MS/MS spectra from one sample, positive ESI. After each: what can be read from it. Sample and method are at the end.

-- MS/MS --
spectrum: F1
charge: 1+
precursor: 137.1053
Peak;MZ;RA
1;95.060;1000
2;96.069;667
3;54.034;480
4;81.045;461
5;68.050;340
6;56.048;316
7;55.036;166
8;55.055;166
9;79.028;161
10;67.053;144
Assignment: Likely formula C8H12N2 ([M+H]+, ion C8H13N2+). Elutes at 25 s.
Peak assignments: 95.060: C5H7N2+ loss of C3H6; 81.045: C4H5N2+ loss of C4H8; 79.028: C4H3N2+ loss of C4H10; 68.050: C4H6N+ loss of C4H7N; 67.053: C5H7+ loss of C3H6N2; 56.048: C3H6N+ loss of C5H7N; 55.055: C4H7+ loss of C4H6N2; 54.034: C3H4N+ loss of C5H9N

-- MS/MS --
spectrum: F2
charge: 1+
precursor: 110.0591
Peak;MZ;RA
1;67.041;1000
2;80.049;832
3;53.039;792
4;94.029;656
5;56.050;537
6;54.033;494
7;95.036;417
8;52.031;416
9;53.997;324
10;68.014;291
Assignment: Likely formula C6H7NO ([M+H]+, ion C6H8NO+). Elutes at 26 s.
Candidates, with the chance of each: 6-Methyl-3-hydroxypyridine, Cc1ccc(O)cn1 as [M+H]+, p=0.19; 1-methylpyridin-1-ium-4-ol, C[n+]1ccc(O)cc1 as [M+H]+, p=0.08; none of these, p=0.73
Peak assignments: 94.029: C5H4NO+ loss of CH4; 80.049: C5H6N+ loss of CH2O; 68.014: C3H2NO+ loss of C3H6; 56.050: C3H6N+ loss of C3H2O; 54.033: C3H4N+ loss of C3H4O; 53.997: C2NO+ loss of C4H8; 53.039: C4H5+ loss of C2H3NO

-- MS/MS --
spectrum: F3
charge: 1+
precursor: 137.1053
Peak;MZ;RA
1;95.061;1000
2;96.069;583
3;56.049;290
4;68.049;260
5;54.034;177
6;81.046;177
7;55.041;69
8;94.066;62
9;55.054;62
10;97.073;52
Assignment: Likely formula C8H12N2 ([M+H]+, ion C8H13N2+). Elutes at 31 s.
Peak assignments: 95.061: C5H7N2+ loss of C3H6; 94.066: C6H8N+ loss of C2H5N; 81.046: C4H5N2+ loss of C4H8; 68.049: C4H6N+ loss of C4H7N; 56.049: C3H6N+ loss of C5H7N; 55.054: C4H7+ loss of C4H6N2; 54.034: C3H4N+ loss of C5H9N

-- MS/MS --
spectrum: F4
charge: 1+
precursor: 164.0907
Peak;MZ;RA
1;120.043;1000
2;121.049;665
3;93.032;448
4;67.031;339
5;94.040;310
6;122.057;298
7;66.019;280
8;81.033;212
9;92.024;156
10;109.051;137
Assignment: 6-dimethylaminopurine, CN(C)c1ncnc2nc[nH]c12; C7H9N5, [M+H]+. No standard was run. Elutes at 31 s.
Candidates for C7H9N5 [M+H]+, with the chance of each: 6-dimethylaminopurine, CN(C)c1ncnc2nc[nH]c12, p=0.91; none of these, p=0.09
Peak assignments: 121.049: C5H5N4+ loss of C2H5N; 109.051: C4H5N4+ loss of C3H5N; 94.040: C4H4N3+ loss of C3H6N2; 92.024: C4H2N3+ loss of C3H8N2

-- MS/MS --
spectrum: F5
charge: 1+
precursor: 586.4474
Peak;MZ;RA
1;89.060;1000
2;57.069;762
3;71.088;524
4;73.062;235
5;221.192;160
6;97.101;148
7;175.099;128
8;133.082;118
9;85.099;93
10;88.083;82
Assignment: Likely formula C29H60O10 ([M+NH4]+, ion C29H64NO10+). Class: Organooxygen compounds. Elutes at 148 s.
Candidates for C29H60O10 [M+NH4]+, with the chance of each: CCCCCCCCCCCOCCOCCOCCOCCOCCOCCOCCOCCOCCO, p=0.52; none of these, p=0.48
Peak assignments: 97.101: C7H13+; 89.060: C4H9O2+; 85.099: C6H13+; 57.069: C4H9+

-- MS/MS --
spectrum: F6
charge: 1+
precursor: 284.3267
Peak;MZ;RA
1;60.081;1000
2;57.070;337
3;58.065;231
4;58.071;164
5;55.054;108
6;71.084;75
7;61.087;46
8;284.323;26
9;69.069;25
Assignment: Likely formula C19H42N ([M]+, ion C19H42N+). Class: Organonitrogen compounds. Elutes at 175 s.
Candidates for C19H42N [M]+, with the chance of each: cetrimonium, CCCCCCCCCCCCCCCC[N+](C)(C)C, p=0.17; none of these, p=0.83
Peak assignments: 60.081: C3H10N+; 58.065: C3H8N+; 57.070: C4H9+; 55.054: C4H7+

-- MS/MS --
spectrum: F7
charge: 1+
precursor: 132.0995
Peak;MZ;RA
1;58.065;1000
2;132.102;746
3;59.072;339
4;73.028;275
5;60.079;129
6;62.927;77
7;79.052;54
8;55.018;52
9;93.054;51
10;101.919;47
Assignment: Likely formula C6H13NO2 ([M+H]+, ion C6H14NO2+). Elutes at 242 s.
Candidates for C6H13NO2 [M+H]+, with the chance of each: Alanine betaine, CC(C(=O)[O-])[N+](C)(C)C, p=0.11; none of these, p=0.89
Peak assignments: 132.102: precursor; 79.052: C6H7+ loss of 2 H2O + NH3; 73.028: C3H5O2+ loss of C3H9N; 60.079: C3H10N+ loss of C3H4O2; 58.065: C3H8N+ loss of C3H6O2; 55.018: C3H3O+ loss of C3H11NO

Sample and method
Organism or sample type: Antarctic bacteria
Instrument: Agilent QTOF
Run details: medium: YES; treatment: sodium nitroprusside (SNP)
Study: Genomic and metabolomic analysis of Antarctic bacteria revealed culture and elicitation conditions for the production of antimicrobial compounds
